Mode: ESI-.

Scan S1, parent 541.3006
59.0138 [100][C2H3O2-] 61.9883 [3] 71.0138 [4][C3H3O2-] 191.0561 [5][C7H11O6-] 481.2809 [3] 503.3407 [3]
Annotation?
Composition C28H45O10-; not identified further. Estimated probability 0.99. CE 27.5.

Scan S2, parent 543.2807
57.0345 [89][C3H5O-] 59.0137 [100][C2H3O2-] 71.0137 [33][C3H3O2-] 73.0293 [29][C3H5O2-] 83.0136 [9][C4H3O2-] 85.0293 [8][C4H5O2-] 89.0242 [24][C3H5O3-] 99.0450 [48][C5H7O2-]
101.0242 [40][C4H5O3-] 113.0244 [15][C5H5O3-] 119.0346 [7][C4H7O4-] 123.0451 [9][C7H7O2-] 125.0242 [27][C6H5O3-] 161.0446 [7][C6H9O5-] 179.0557 [6][C6H11O6-] 191.0556 [8][C7H11O6-]
399.2383 [7][C21H35O7-] 543.2756 [8][C27H43O11- precursor]
Annotation?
C27H43O11-; most likely C27H44O11 as [M-H]-. No structure assigned. Estimated probability 0.99. CE 27.5.

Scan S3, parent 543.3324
59.0138 [16][C2H3O2-] 71.0501 [2][C4H7O-] 72.9930 [19][C2HO3-] 82.9541 [1] 94.0982 [1] 118.1482 [1] 191.0560 [1][C7H11O6-] 427.3220 [1][C28H43O3-]
451.3260 [2] 469.3342 [1] 483.3122 [2][C30H43O5-] 485.3274 [2][C30H45O5-] 525.3215 [10][C32H45O6-] 543.3351 [100][C32H47O7- precursor]
Best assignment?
Ion formula probably C32H47O7-. Estimated probability 0.89. CE 27.5.
Chance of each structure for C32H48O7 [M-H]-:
- CC(=O)OC(CC(C)C1=C2C(O)C(O)C3C4(C)CCC(=O)C(C)(C)C4CCC3(C)C2(C)CC1=O)C1OC1(C)C, p=0.10
- something else, p=0.90

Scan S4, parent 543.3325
59.0138 [4][C2H3O2-] 71.0501 [7][C4H7O-] 83.0501 [1] 97.0657 [1] 387.2330 [2] 391.3004 [2][C28H39O-] 417.2806 [2][C29H37O2-] 419.2958 [4][C29H39O2-]
423.2908 [3][C28H39O3-] 453.3018 [2][C29H41O4-] 455.3165 [2][C29H43O4-] 465.2351 [1] 465.3013 [19][C30H41O4-] 483.3120 [28][C30H43O5-] 484.3169 [1] 485.3284 [1]
525.3224 [2][C32H45O6-] 543.3334 [100][C32H47O7- precursor]
Best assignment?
Composition C32H47O7-; not identified further. Estimated probability 0.96. CE 27.5.

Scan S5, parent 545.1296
85.0295 [10][C4H5O2-] 87.0087 [5][C3H3O3-] 93.0344 [21][C6H5O-] 109.0294 [6][C6H5O2-] 133.0294 [28][C8H5O2-] 134.0373 [8] 135.0450 [21][C8H7O2-] 137.0245 [5][C7H5O3-]
161.0241 [14][C9H5O3-] 173.0453 [8][C7H9O5-] 177.0190 [6][C9H5O4-] 179.0347 [7][C9H7O4-] 191.0560 [100][C7H11O6-] 193.0504 [47][C10H9O4-] 215.0561 [10][C9H11O6-] 351.0721 [15][C16H15O9-]
353.0899 [4] 545.1299 [22][C26H25O13- precursor]
Which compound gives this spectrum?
C26H25O13-; most likely C26H26O13 as [M-H]-. No structure assigned. Estimated probability 1.00. CE 27.5.

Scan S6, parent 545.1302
59.0137 [13][C2H3O2-] 61.9883 [24] 85.0296 [11][C4H5O2-] 87.0089 [6][C3H3O3-] 88.9880 [12][C2HO4-] 93.0345 [24][C6H5O-] 96.9600 [9] 133.0294 [20][C8H5O2-]
134.0372 [7] 135.0451 [65][C8H7O2-] 161.0245 [11][C9H5O3-] 173.0457 [9][C7H9O5-] 179.0348 [43][C9H7O4-] 191.0560 [100][C7H11O6-] 193.0504 [35][C10H9O4-] 215.0549 [7]
351.0715 [11][C16H15O9-] 545.1266 [17][C26H25O13- precursor]
Which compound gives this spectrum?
Composition C26H25O13-; not identified further. Estimated probability 1.00. CE 27.5.

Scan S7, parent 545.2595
57.0345 [6][C3H5O-] 59.0137 [100][C2H3O2-] 71.0137 [72][C3H3O2-] 73.0292 [20][C3H5O2-] 85.0294 [29][C4H5O2-] 87.0451 [5][C4H7O2-] 89.0243 [75][C3H5O3-] 99.0087 [8][C4H3O3-]
101.0242 [50][C4H5O3-] 113.0243 [26][C5H5O3-] 119.0346 [14][C4H7O4-] 131.0347 [17][C5H7O4-] 149.0453 [57][C5H9O5-] 154.0143 [8] 161.0452 [10][C6H9O5-] 191.0557 [19][C7H11O6-]
353.1968 [18][C19H29O6-] 485.2381 [36][C24H37O10-]
Annotation?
Composition C26H41O12-; not identified further. Estimated probability 0.99. CE 27.5.

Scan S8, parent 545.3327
55.0188 [4] 57.0344 [4] 59.0138 [100][C2H3O2-] 71.0137 [21][C3H3O2-] 73.0293 [6][C3H5O2-] 83.0138 [6][C4H3O2-] 85.0294 [14][C4H5O2-] 87.0086 [4]
89.0243 [3] 93.0343 [6][C6H5O-] 101.0243 [14][C4H5O3-] 113.0245 [8][C5H5O3-] 191.0560 [18][C7H11O6-] 215.0707 [4] 341.2694 [3] 467.3026 [7][C26H43O7-]
485.3122 [21][C26H45O8-] 503.3227 [26][C26H47O9-]
Best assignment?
Composition C28H49O10-; not identified further. Estimated probability 0.95. CE 27.5.

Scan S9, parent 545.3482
71.0502 [2] 423.3260 [2] 425.3061 [2] 467.3164 [15][C30H43O4-] 485.3275 [100][C30H45O5-] 486.3331 [3]
Best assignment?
Composition C32H49O7-; not identified further. Estimated probability 0.94. CE 27.5.

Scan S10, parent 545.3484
59.0137 [100][C2H3O2-] 485.3278 [4]
Identity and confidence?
C32H49O7-; most likely C32H50O7 as [M-H]-. No structure assigned. Estimated probability 0.91. CE 27.5.
Chance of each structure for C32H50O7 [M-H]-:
- Byssochlamysol, CC(=O)OC1CCC2(C)C(C1)C(=O)C(O)C1C3CC(OC(C)=O)C(C(C)C=CC(C)C(C)C)C3(C)CC(O)C12, p=0.08
- CC(=O)OC1CC2C(C)(C(=O)O)C(O)CCC23CC32CCC3(C)C(C(C)CC=CC(C)(C)OO)CCC3(C)C12, p=0.05
- CC(=O)OC(CC=C(C)C(=O)O)C(C)C1CCC2(C)C3=C(CCC12C)C(C)(CCC(=O)O)C(C(C)(C)O)CC3 (in silico), p=0.04
- something else, p=0.83

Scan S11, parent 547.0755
96.9599 [100][HO4S-] 135.0450 [4] 151.0035 [5] 287.0559 [2] 449.1086 [2]
What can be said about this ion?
C21H23O15S- fits the precursor and fragments; [M-H]- of C21H24O15S. Structure not assigned. CE 27.5.

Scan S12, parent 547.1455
85.0293 [12][C4H5O2-] 93.0344 [17][C6H5O-] 109.0293 [5][C6H5O2-] 145.0291 [6][C9H5O2-] 146.0372 [8] 147.0450 [10][C9H7O2-] 173.0454 [6][C7H9O5-] 175.0398 [7][C10H7O3-]
191.0559 [100][C7H11O6-] 219.0298 [32][C11H7O5-] 253.0868 [12][C16H13O3-] 297.0764 [18][C17H13O5-] 323.0553 [8][C18H11O6-] 325.0705 [6][C18H13O6-] 353.0664 [24][C19H13O7-] 383.0770 [17][C20H15O8-]
457.1143 [8][C23H21O10-] 547.1455 [75][C26H27O13- precursor]
What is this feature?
C26H27O13-; most likely C26H28O13 as [M-H]-. No structure assigned. Estimated probability 0.98. CE 27.5.

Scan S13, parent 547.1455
71.0137 [4][C3H3O2-] 85.0294 [16][C4H5O2-] 87.0087 [7][C3H3O3-] 93.0344 [24][C6H5O-] 96.9599 [25] 109.0295 [5][C6H5O2-] 111.0452 [5][C6H7O2-] 122.0372 [5]
133.0295 [7][C8H5O2-] 135.0451 [12][C8H7O2-] 173.0453 [8][C7H9O5-] 179.0351 [5][C9H7O4-] 191.0560 [100][C7H11O6-] 242.0587 [4] 270.0898 [5] 285.1131 [15][C17H17O4-]
373.0927 [8][C19H17O8-] 547.1463 [15][C26H27O13- precursor]
Which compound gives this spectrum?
C26H27O13-; most likely C26H28O13 as [M-H]-. No structure assigned. Estimated probability 0.99. CE 27.5.

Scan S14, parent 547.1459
59.0137 [3][C2H3O2-] 71.0137 [2][C3H3O2-] 85.0294 [10][C4H5O2-] 87.0087 [3] 93.0344 [7][C6H5O-] 96.9599 [9] 121.0293 [5] 127.0399 [3]
135.0450 [15][C8H7O2-] 161.0242 [3][C9H5O3-] 173.0451 [2][C7H9O5-] 179.0347 [3][C9H7O4-] 191.0560 [100][C7H11O6-] 353.0883 [3] 515.1166 [2] 547.1456 [9][C26H27O13- precursor]
What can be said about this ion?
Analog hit: 4-Caffeoyl-5-feruloylquinic acid | COc1cc(C=CC(=O)OC2CC(O)(C(=O)O)CC(O)C2OC(=O)C=Cc2ccc(O)c(O)c2)ccc1O | [M-H]- | delta +18.0106 | +H2O. 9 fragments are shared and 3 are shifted. That gives C26H27O13-. The formula is firmer than the structure. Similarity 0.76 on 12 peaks. CE 27.5.

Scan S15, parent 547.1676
93.0345 [3] 96.9600 [4] 119.0500 [100][C8H7O-] 145.0297 [7][C9H5O2-] 163.0399 [96][C9H7O3-] 191.0560 [19][C7H11O6-] 325.0926 [25][C15H17O8-]
What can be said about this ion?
C23H31O15-; most likely C21H28O13 as [M+CH3COO]-. No structure assigned. Estimated probability 0.94. CE 27.5.
Chance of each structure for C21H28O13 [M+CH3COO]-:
- O=C(C=Cc1ccc(OC2OC(CO)C(O)C(O)C2O)cc1)OC1OC(CO)C(O)C(O)C1O (in silico), p=0.14
- something else, p=0.86

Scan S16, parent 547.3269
61.9882 [3] 391.3037 [3] 409.3113 [2] 483.3116 [12][C30H43O5-] 501.3222 [100][C30H45O6-] 502.3265 [3]
Which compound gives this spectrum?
Composition C31H47O8-; not identified further. Estimated probability 1.00. CE 27.5.

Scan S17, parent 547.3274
59.0138 [5][C2H3O2-] 61.9883 [2] 363.2711 [4] 377.2843 [3][C27H37O-] 379.3005 [6][C27H39O-] 391.3013 [3][C28H39O-] 407.2954 [2][C28H39O2-] 409.3112 [30][C28H41O2-]
425.3065 [2] 427.3200 [4] 453.3012 [10][C29H41O4-] 455.3172 [3][C29H43O4-] 471.3105 [4] 501.3224 [100][C30H45O6-] 502.3285 [3]
Which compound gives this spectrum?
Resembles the [M+HCOO]- spectrum of Arjungenin (CC1(C)CCC2(C(=O)O)CCC3(C)C(=CCC4C5(C)CC(O)C(O)C(C)(CO)C5CCC43C)C2C1O, m/z 549.3433); the precursor differs by -H2. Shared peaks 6, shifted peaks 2. Ion C31H47O8-, neutral C30H46O6. Likely change: two fewer hydrogens (one more ring or double bond). The link is tentative. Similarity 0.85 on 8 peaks. CE 27.5.

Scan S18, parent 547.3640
59.0137 [25][C2H3O2-] 61.9883 [4] 191.0557 [2] 389.3217 [2] 469.3333 [6][C30H45O4-] 487.3428 [100][C30H47O5-] 488.3474 [3]
Which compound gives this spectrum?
Composition C32H51O7-; not identified further. Estimated probability 0.99. CE 27.5.

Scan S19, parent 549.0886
107.0137 [4] 108.0217 [3] 109.0294 [3] 121.0296 [3] 148.0163 [2] 151.0035 [13] 163.0037 [4] 178.9984 [5]
227.0345 [4][C13H7O4-] 243.0295 [16][C13H7O5-] 254.0218 [3] 255.0296 [37] 271.0245 [76] 272.0309 [3] 300.0273 [100][C15H8O7-•] 301.0349 [31][C15H9O7-]
463.0885 [3] 505.0988 [54][C23H21O13-]
Annotation?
C24H21O15-; most likely C24H22O15 as [M-H]-. No structure assigned. Class: Flavonoids. Estimated probability 0.99. CE 27.5.
Chance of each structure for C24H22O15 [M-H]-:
- Quercetin 3-O-malonylglucoside, O=C(O)CC(=O)OCC1OC(Oc2c(-c3ccc(O)c(O)c3)oc3cc(O)cc(O)c3c2=O)C(O)C(O)C1O, p=0.30
- O=C(O)CC(=O)OC1C(Oc2c(-c3ccc(O)c(O)c3)oc3cc(O)cc(O)c3c2=O)OC(CO)C(O)C1O, p=0.08
- O=C(O)CC(=O)OC1C(O)C(CO)OC(Oc2c(-c3ccc(O)c(O)c3)oc3cc(O)cc(O)c3c2=O)C1O, p=0.06
- something else, p=0.56

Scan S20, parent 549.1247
133.0292 [18][C8H5O2-] 298.0479 [15][C16H10O6-•] 299.0557 [7][C16H11O6-] 311.0562 [15][C17H11O6-] 312.0639 [18][C17H12O6-•] 313.0718 [15][C17H13O6-] 327.0512 [7][C17H11O7-] 339.0509 [22][C18H11O7-]
341.0672 [9][C18H13O7-] 369.0614 [58][C19H13O8-] 381.0616 [10][C20H13O8-] 399.0721 [55][C20H15O9-] 411.0711 [7][C21H15O9-] 429.0829 [10][C21H17O10-] 441.0835 [8][C22H17O10-] 459.0933 [33][C22H19O11-]
489.1027 [8][C23H21O12-] 549.1248 [100][C25H25O14- precursor]
Which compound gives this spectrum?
Composition C25H25O14-; not identified further. Estimated probability 1.00. CE 27.5.

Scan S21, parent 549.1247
59.0139 [48][C2H3O2-] 71.0138 [35][C3H3O2-] 89.0244 [38][C3H5O3-] 96.9601 [19] 101.0242 [21][C4H5O3-] 133.0294 [30][C8H5O2-] 191.0559 [86][C7H11O6-] 298.0483 [19][C16H10O6-•]
311.0556 [24][C17H11O6-] 312.0646 [18][C17H12O6-•] 339.0505 [38][C18H11O7-] 352.0802 [20][C16H16O9-•] 369.0612 [68][C19H13O8-] 399.0721 [58][C20H15O9-] 459.0935 [53][C22H19O11-] 489.1028 [26][C23H21O12-]
489.1965 [74] 549.1239 [100][C25H25O14- precursor]
What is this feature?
Composition C25H25O14-; not identified further. Estimated probability 1.00. CE 27.5.

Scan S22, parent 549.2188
59.0137 [59][C2H3O2-] 71.0138 [30][C3H3O2-] 85.0297 [14][C4H5O2-] 89.0245 [24][C3H5O3-] 93.0343 [15][C6H5O-] 96.9599 [74] 101.0242 [100][C4H5O3-] 111.0815 [11][C7H11O-]
113.0245 [12][C5H5O3-] 116.9285 [37] 145.0143 [90][C5H5O5-] 191.0560 [74][C7H11O6-] 219.1751 [12][C15H23O-] 263.1650 [12][C16H23O3-] 307.1549 [21][C17H23O5-] 487.2191 [42][C23H35O11-]
531.2084 [28][C24H35O13-] 549.2211 [52][C24H37O14- precursor]
What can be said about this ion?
Ion formula probably C24H37O14-. Estimated probability 0.59. CE 27.5.

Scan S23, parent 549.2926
55.0188 [7][C3H3O-] 57.0345 [5][C3H5O-] 59.0137 [100][C2H3O2-] 61.9883 [6] 71.0137 [42][C3H3O2-] 73.0293 [17][C3H5O2-] 83.0139 [10][C4H3O2-] 85.0293 [22][C4H5O2-]
89.0243 [10][C3H5O3-] 96.9601 [4] 99.0087 [7][C4H3O3-] 101.0242 [40][C4H5O3-] 113.0244 [18][C5H5O3-] 161.0453 [10][C6H9O5-] 357.2284 [64][C19H33O6-] 489.2690 [36][C24H41O10-]
503.3371 [23] 513.2682 [4]
What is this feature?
Composition C26H45O12-; not identified further. Estimated probability 0.99. CE 27.5.

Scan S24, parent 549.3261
59.0137 [100][C2H3O2-] 61.9883 [4] 71.0138 [10][C3H3O2-] 73.0296 [4][C3H5O2-] 83.0140 [4] 85.0294 [7][C4H5O2-] 101.0243 [7][C4H5O3-] 113.0243 [5][C5H5O3-]
300.0273 [3] 445.3167 [20][C24H45O7-] 463.3273 [14][C24H47O8-] 503.3352 [2]
Best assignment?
C27H49O11-; most likely C27H50O11 as [M-H]-. No structure assigned. Estimated probability 0.94. CE 27.5.

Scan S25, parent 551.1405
108.0216 [58][C6H4O2-•] 109.0294 [14][C6H5O2-] 121.0293 [25][C7H5O2-] 152.0113 [100][C7H4O4-•] 153.0192 [3] 163.0400 [3] 429.1039 [17][C18H21O12-] 551.1403 [46][C25H27O14- precursor]
Which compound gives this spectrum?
C25H27O14-; most likely C25H28O14 as [M-H]-. No structure assigned. Estimated probability 1.00. CE 27.5.
Chance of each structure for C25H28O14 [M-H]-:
- O=C(OCC1(O)COC(OC2C(Oc3ccc(O)c(C(=O)O)c3)OC(CO)C(O)C2O)C1O)c1ccccc1 (in silico), p=0.16
- something else, p=0.84

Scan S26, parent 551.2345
59.0138 [43][C2H3O2-] 71.0137 [27][C3H3O2-] 82.9540 [30] 89.0243 [22][C3H5O3-] 96.9599 [8] 101.0242 [18][C4H5O3-] 113.0244 [11][C5H5O3-] 119.0347 [8][C4H7O4-]
165.1283 [39][C11H17O-] 183.1388 [100][C11H19O2-] 191.0559 [10][C7H11O6-] 197.1545 [8][C12H21O2-] 227.1288 [73][C12H19O4-] 251.1288 [9][C14H19O4-] 269.1391 [8][C14H21O5-] 329.1607 [21][C16H25O7-]
389.1820 [40][C18H29O9-] 551.2356 [27][C24H39O14- precursor]
Identity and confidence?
C24H39O14-; most likely C24H40O14 as [M-H]-. No structure assigned. Estimated probability 0.98. CE 27.5.

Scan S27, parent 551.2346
59.0137 [29][C2H3O2-] 71.0137 [20][C3H3O2-] 73.0293 [7][C3H5O2-] 82.9540 [22] 85.0293 [7][C4H5O2-] 89.0243 [11][C3H5O3-] 101.0242 [17][C4H5O3-] 165.1283 [42][C11H17O-]
183.1388 [100][C11H19O2-] 191.0560 [11][C7H11O6-] 197.1548 [14][C12H21O2-] 209.1182 [8][C12H17O3-] 225.1491 [8][C13H21O3-] 227.1289 [73][C12H19O4-] 269.1391 [9][C14H21O5-] 329.1607 [20][C16H25O7-]
389.1818 [40][C18H29O9-] 551.2347 [28][C24H39O14- precursor]
Annotation?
C24H39O14-; most likely C24H40O14 as [M-H]-. No structure assigned. Estimated probability 0.98. CE 27.5.

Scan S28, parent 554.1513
71.0138 [2] 78.9590 [3] 85.0294 [3] 87.0087 [2] 92.0506 [3] 93.0344 [4][C6H5O-] 96.9601 [5] 96.9693 [3]
108.0454 [40][C6H6NO-] 120.0453 [4][C7H6NO-] 135.0452 [2] 138.0559 [100][C7H8NO2-] 144.0453 [2] 161.0243 [2] 182.0458 [69][C8H8NO4-] 191.0560 [57][C7H11O6-]
353.0887 [4] 371.0981 [18][C16H19O10-]
Best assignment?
Formula only (level 4): C24H29NO14, [M-H]-. CE 27.5.

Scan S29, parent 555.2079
134.0370 [7] 137.0241 [20][C7H5O3-] 146.0373 [18][C9H6O2-•] 149.0609 [6][C9H9O2-] 151.0400 [7][C8H7O3-] 161.0607 [7][C10H9O2-] 162.0320 [7] 164.0476 [11][C9H8O3-•]
177.0557 [7][C10H9O3-] 179.0712 [39][C10H11O3-] 181.0502 [12][C9H9O4-] 182.0583 [100][C9H10O4-•] 191.0561 [6][C7H11O6-] 195.0662 [12][C10H11O4-] 197.0818 [52][C10H13O4-] 247.0652 [6]
251.0924 [6][C13H15O5-] 393.1558 [10][C20H25O8-]
Best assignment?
C26H35O13-; most likely C26H36O13 as [M-H]-. No structure assigned. Class: Lignan glycosides. Estimated probability 1.00. CE 27.5.

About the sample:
Species named by the depositors: Nerium oleander
Instrument: Q Exactive
Project: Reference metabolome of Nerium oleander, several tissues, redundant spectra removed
